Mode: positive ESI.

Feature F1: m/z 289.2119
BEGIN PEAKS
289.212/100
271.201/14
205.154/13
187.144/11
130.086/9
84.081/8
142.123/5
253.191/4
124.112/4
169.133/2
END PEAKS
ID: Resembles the [M+H]+ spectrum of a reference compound (CC(=O)NC(CCCCNCC(C)O)C(=O)O, m/z 247.1652); the precursor differs by +C3H6. So [M+H]+ of C14H28N2O4. Treat the relationship as a lead only. Retention 8.4 min.
Fragment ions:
- 84.081 = C5H10N+
- 124.112 = C8H14N+
- 130.086 = C6H12NO2+
- 142.123 = C8H16NO+
- 169.133 = C9H17N2O+
- 187.144 = C9H19N2O2+
- 205.154 = C9H21N2O3+ loss of C5H8O
- 253.191 = C14H25N2O2+ loss of 2 H2O
- 271.201 = C14H27N2O3+ loss of H2O
- 289.212 = C14H29N2O4+ precursor

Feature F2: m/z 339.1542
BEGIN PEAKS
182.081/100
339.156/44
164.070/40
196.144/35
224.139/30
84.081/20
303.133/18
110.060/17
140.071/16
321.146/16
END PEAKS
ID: Ion formula C16H23N2O6+; adduct and structure open. Retention 8.4 min.
Fragment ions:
- 84.081 = C5H10N+
- 110.060 = C6H8NO+
- 140.071 = C7H10NO2+
- 164.070 = C9H10NO2+
- 182.081 = C9H12NO3+
- 303.133 = C16H19N2O4+ loss of 2 H2O
- 321.146 = C16H21N2O5+ loss of H2O
- 339.156 = C16H23N2O6+ precursor

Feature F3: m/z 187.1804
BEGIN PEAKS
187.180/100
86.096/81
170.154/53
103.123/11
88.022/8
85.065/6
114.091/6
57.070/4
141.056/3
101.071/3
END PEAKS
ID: Ion C10H23N2O+, likely [M+H]+ of C10H22N2O; structure open. Retention 8.4 min.
Fragment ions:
- 57.070 = C4H9+
- 85.065 = C5H9O+
- 86.096 = C5H12N+
- 103.123 = C5H15N2+ loss of C5H8O
- 114.091 = C6H12NO+ loss of C4H11N
- 170.154 = C10H20NO+ loss of NH3
- 187.180 = C10H23N2O+ precursor
Candidates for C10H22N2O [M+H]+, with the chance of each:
- C5:0 Cadaverine, CCCCC(=O)NCCCCCN (in silico): 0.06
- N-(5-aminopentyl)-3-methylbutanamide, CC(C)CC(=O)NCCCCCN (in silico): 0.05
- none of these: 0.89

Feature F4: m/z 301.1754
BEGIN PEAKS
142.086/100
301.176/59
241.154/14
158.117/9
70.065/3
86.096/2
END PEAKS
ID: Ion C14H25N2O5+, likely [M+H]+ of C14H24N2O5; structure open. Likely class: Carboxylic acids and derivatives. Retention 8.4 min.
Fragment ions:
- 142.086 = C7H12NO2+
- 158.117 = C8H16NO2+
- 241.154 = C12H21N2O3+ loss of C2H4O2
- 301.176 = C14H25N2O5+ precursor
Candidates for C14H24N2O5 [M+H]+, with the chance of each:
- CC(C)CC(NC(C)C(=O)N1CCCC1C(=O)O)C(=O)O: 0.13
- none of these: 0.87

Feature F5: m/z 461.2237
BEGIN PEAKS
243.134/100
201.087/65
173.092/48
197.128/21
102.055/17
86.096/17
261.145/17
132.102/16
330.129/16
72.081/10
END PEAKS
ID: Ion C19H33N4O9+, likely [M+H]+ of C19H32N4O9; structure open. Likely class: Polypeptides. Retention 8.4 min.
Fragment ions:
- 72.081 = C4H10N+
- 86.096 = C5H12N+
- 102.055 = C4H8NO2+
- 132.102 = C6H14NO2+
- 173.092 = C7H13N2O3+
- 197.128 = C10H17N2O2+
- 201.087 = C8H13N2O4+
- 243.134 = C11H19N2O4+
- 261.145 = C11H21N2O5+
- 330.129 = C13H20N3O7+

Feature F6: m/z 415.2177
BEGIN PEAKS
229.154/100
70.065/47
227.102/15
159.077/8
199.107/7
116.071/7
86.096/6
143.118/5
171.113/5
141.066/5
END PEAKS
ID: Ion C18H31N4O7+, likely [M+H]+ of C18H30N4O7; structure open. Retention 8.4 min.
Fragment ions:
- 70.065 = C4H8N+
- 86.096 = C5H12N+
- 116.071 = C5H10NO2+
- 141.066 = C6H9N2O2+
- 143.118 = C7H15N2O+
- 159.077 = C6H11N2O3+
- 171.113 = C8H15N2O2+
- 199.107 = C9H15N2O3+
- 227.102 = C10H15N2O4+
- 229.154 = C11H21N2O3+

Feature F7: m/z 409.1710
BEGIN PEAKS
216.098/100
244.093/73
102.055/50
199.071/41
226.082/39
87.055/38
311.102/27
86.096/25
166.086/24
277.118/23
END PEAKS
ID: Ion C18H25N4O7+, likely [M+H]+ of C18H24N4O7; structure open. Retention 8.4 min.
Fragment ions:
- 86.096 = C5H12N+
- 87.055 = C3H7N2O+
- 102.055 = C4H8NO2+
- 166.086 = C9H12NO2+
- 199.071 = C8H11N2O4+
- 216.098 = C8H14N3O4+
- 226.082 = C9H12N3O4+
- 244.093 = C9H14N3O5+
- 277.118 = C14H17N2O4+
- 311.102 = C17H15N2O4+ loss of CH10N2O3
Candidates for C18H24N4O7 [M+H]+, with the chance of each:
- Asn-Glu-Phe, NC(=O)CC(N)C(=O)NC(CCC(=O)O)C(=O)NC(Cc1ccccc1)C(=O)O: 0.49
- none of these: 0.51

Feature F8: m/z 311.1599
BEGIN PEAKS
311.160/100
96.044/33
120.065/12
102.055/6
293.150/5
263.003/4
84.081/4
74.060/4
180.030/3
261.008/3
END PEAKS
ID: Ion C15H23N2O5+, likely [M+H]+ of C15H22N2O5; structure open. Retention 8.4 min.
Fragment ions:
- 74.060 = C3H8NO+
- 84.081 = C5H10N+
- 96.044 = C5H6NO+
- 102.055 = C4H8NO2+
- 120.065 = C4H10NO3+
- 180.030 = C8H6NO4+
- 293.150 = C15H21N2O4+ loss of H2O
- 311.160 = C15H23N2O5+ precursor

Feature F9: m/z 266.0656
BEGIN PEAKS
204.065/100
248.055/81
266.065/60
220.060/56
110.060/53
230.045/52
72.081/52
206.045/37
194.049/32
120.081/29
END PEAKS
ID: Ion C12H12NO6+, likely [M+H]+ of C12H11NO6; structure open. Retention 8.4 min.
Fragment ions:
- 110.060 = C6H8NO+
- 120.081 = C8H10N+
- 204.065 = C11H10NO3+ loss of CH2O3
- 206.045 = C10H8NO4+ loss of C2H4O2
- 220.060 = C11H10NO4+ loss of CH2O2
- 230.045 = C12H8NO4+ loss of 2 H2O
- 248.055 = C12H10NO5+ loss of H2O
- 266.065 = C12H12NO6+ precursor
Candidates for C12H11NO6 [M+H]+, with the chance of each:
- 5-[[(E)-3-carboxybut-2-enoyl]amino]-2-hydroxybenzoic acid, CC(=CC(=O)Nc1ccc(O)c(C(=O)O)c1)C(=O)O: 0.05
- CC(=CC(=O)O)C(=O)Nc1ccc(O)c(C(=O)O)c1: 0.04
- C=C(CC(=O)O)C(=O)Nc1ccc(C(=O)O)c(O)c1: 0.03
- none of these: 0.88

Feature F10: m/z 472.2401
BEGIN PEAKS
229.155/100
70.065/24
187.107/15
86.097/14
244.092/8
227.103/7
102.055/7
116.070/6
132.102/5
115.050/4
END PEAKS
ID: Ion C20H34N5O8+, likely [M+H]+ of C20H33N5O8; structure open. Retention 8.5 min.
Fragment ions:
- 70.065 = C4H8N+
- 86.097 = C5H12N+
- 102.055 = C4H8NO2+
- 115.050 = C4H7N2O2+
- 116.070 = C5H10NO2+
- 132.102 = C6H14NO2+
- 187.107 = C8H15N2O3+
- 227.103 = C10H15N2O4+
- 229.155 = C11H21N2O3+
- 244.092 = C9H14N3O5+

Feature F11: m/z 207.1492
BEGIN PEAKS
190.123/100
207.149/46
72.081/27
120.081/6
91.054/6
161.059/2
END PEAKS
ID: Ion C12H19N2O+, likely [M+H]+ of C12H18N2O; structure open. Likely class: Benzene and substituted derivatives. Retention 8.5 min.
Fragment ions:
- 72.081 = C4H10N+
- 91.054 = C7H7+
- 120.081 = C8H10N+ loss of C4H9NO
- 190.123 = C12H16NO+ loss of NH3
- 207.149 = C12H19N2O+ precursor
Candidates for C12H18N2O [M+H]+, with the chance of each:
- N-(4-aminobutyl)-2-phenylacetamide, NCCCCNC(=O)Cc1ccccc1 (in silico): 0.22
- none of these: 0.78

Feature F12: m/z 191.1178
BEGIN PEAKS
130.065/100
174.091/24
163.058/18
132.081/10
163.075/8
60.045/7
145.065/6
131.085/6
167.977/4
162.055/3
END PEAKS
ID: Ion formula C11H15N2O+; adduct and structure open. Likely class: Indoles and derivatives. Retention 8.5 min.
Fragment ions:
- 60.045 = C2H6NO+
- 130.065 = C9H8N+ loss of C2H7NO
- 131.085 = C10H11+ loss of CH4N2O
- 132.081 = C9H10N+ loss of C2H5NO
- 145.065 = C10H9O+ loss of CH6N2
- 174.091 = C11H12NO+ loss of NH3

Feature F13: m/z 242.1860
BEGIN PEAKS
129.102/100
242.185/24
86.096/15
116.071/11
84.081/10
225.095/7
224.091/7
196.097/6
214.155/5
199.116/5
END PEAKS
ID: Ion formula C12H24N3O2+; adduct and structure open. Likely class: Carboxylic acids and derivatives. Retention 8.5 min.
Fragment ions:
- 84.081 = C5H10N+
- 86.096 = C5H12N+
- 116.071 = C5H10NO2+
- 129.102 = C6H13N2O+
- 214.155 = C10H20N3O2+ loss of C2H4
- 242.185 = C12H24N3O2+ precursor
Candidates, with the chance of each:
- isoleucyl-lysine, CCC(C)C(N)C(=O)NC(CCCCN)C(=O)O as [M+H-H2O]+: 0.09
- 3-(4-aminobutyl)-6-(2-methylpropyl)piperazine-2,5-dione, CC(C)CC1NC(=O)C(CCCCN)NC1=O as [M+H]+: 0.08
- none of these: 0.83

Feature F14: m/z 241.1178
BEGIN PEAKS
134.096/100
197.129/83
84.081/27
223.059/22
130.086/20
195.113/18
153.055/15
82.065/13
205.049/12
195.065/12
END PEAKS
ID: Ion formula C11H17N2O4+; adduct and structure open. Retention 8.6 min.
Fragment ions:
- 82.065 = C5H8N+
- 84.081 = C5H10N+
- 130.086 = C6H12NO2+
- 134.096 = C9H12N+
- 153.055 = C8H9O3+ loss of C3H8N2O
- 195.065 = C10H11O4+ loss of CH6N2
- 195.113 = C10H15N2O2+ loss of CH2O2
- 197.129 = C10H17N2O2+ loss of CO2

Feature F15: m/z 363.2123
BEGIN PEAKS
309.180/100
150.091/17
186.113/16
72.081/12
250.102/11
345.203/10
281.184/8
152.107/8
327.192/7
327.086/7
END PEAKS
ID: Ion C16H31N2O7+, likely [M+H]+ of C16H30N2O7; structure open. Retention 8.6 min.
Fragment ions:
- 72.081 = C4H10N+
- 150.091 = C9H12NO+
- 152.107 = C9H14NO+
- 186.113 = C9H16NO3+
- 309.180 = C16H25N2O4+ loss of 3 H2O
- 327.192 = C16H27N2O5+ loss of 2 H2O

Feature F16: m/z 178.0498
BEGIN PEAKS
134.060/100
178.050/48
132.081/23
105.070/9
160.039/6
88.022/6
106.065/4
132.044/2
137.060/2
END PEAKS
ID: Ion C9H8NO3+, likely [M+H]+ of C9H7NO3; structure open. Likely class: Indoles and derivatives. Retention 8.6 min.
Fragment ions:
- 134.060 = C8H8NO+ loss of CO2
- 160.039 = C9H6NO2+ loss of H2O
- 178.050 = C9H8NO3+ precursor

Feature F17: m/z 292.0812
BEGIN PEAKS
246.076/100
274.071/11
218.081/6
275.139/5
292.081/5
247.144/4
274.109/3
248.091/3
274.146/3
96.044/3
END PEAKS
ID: Ion C14H14NO6+, likely [M+H]+ of C14H13NO6; structure open. Retention 8.6 min.
Fragment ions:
- 218.081 = C12H12NO3+ loss of C2H2O3
- 246.076 = C13H12NO4+ loss of CH2O2
- 274.071 = C14H12NO5+ loss of H2O
- 292.081 = C14H14NO6+ precursor

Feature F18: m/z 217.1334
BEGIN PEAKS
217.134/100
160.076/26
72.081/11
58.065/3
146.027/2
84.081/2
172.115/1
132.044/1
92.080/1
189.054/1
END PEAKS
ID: Ion C13H17N2O+, likely [M+H]+ of C13H16N2O; structure open. Retention 8.6 min.
Fragment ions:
- 58.065 = C3H8N+
- 72.081 = C4H10N+
- 84.081 = C5H10N+
- 132.044 = C8H6NO+ loss of C5H11N
- 160.076 = C10H10NO+ loss of C3H7N
- 217.134 = C13H17N2O+ precursor

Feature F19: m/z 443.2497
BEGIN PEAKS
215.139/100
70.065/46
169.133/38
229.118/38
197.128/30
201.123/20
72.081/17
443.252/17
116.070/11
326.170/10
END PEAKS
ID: Ion C20H35N4O7+, likely [M+H]+ of C20H34N4O7; structure open. Retention 8.7 min.
Fragment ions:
- 70.065 = C4H8N+
- 72.081 = C4H10N+
- 116.070 = C5H10NO2+
- 169.133 = C9H17N2O+
- 197.128 = C10H17N2O2+
- 201.123 = C9H17N2O3+
- 215.139 = C10H19N2O3+
- 229.118 = C10H17N2O4+
- 443.252 = C20H35N4O7+ precursor

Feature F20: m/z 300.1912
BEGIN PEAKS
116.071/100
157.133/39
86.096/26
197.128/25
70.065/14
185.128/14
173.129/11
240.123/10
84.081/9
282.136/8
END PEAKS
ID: Ion C14H26N3O4+, likely [M+H]+ of C14H25N3O4; structure open. Likely class: Carboxylic acids and derivatives. Retention 8.7 min.
Fragment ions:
- 70.065 = C4H8N+
- 84.081 = C5H10N+
- 86.096 = C5H12N+
- 116.071 = C5H10NO2+
- 157.133 = C8H17N2O+
- 173.129 = C8H17N2O2+
- 185.128 = C9H17N2O2+
- 197.128 = C10H17N2O2+
- 240.123 = C12H18NO4+ loss of C2H8N2
Candidates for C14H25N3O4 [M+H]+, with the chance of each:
- Ala-Ile-Pro, CCC(C)C(NC(=O)C(C)N)C(=O)N1CCCC1C(=O)O: 0.11
- Ala-Leu-Pro, CC(C)CC(NC(=O)C(C)N)C(=O)N1CCCC1C(=O)O: 0.09
- none of these: 0.80

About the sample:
Sample origin: Homo sapiens
Preparation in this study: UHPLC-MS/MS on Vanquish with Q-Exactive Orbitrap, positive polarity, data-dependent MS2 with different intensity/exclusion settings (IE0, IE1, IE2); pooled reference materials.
Sample: treatment: omnivore diet; material: stool; extract: wet; method: LC-MS/MS positive, data-dependent MS2 setting IE1
Data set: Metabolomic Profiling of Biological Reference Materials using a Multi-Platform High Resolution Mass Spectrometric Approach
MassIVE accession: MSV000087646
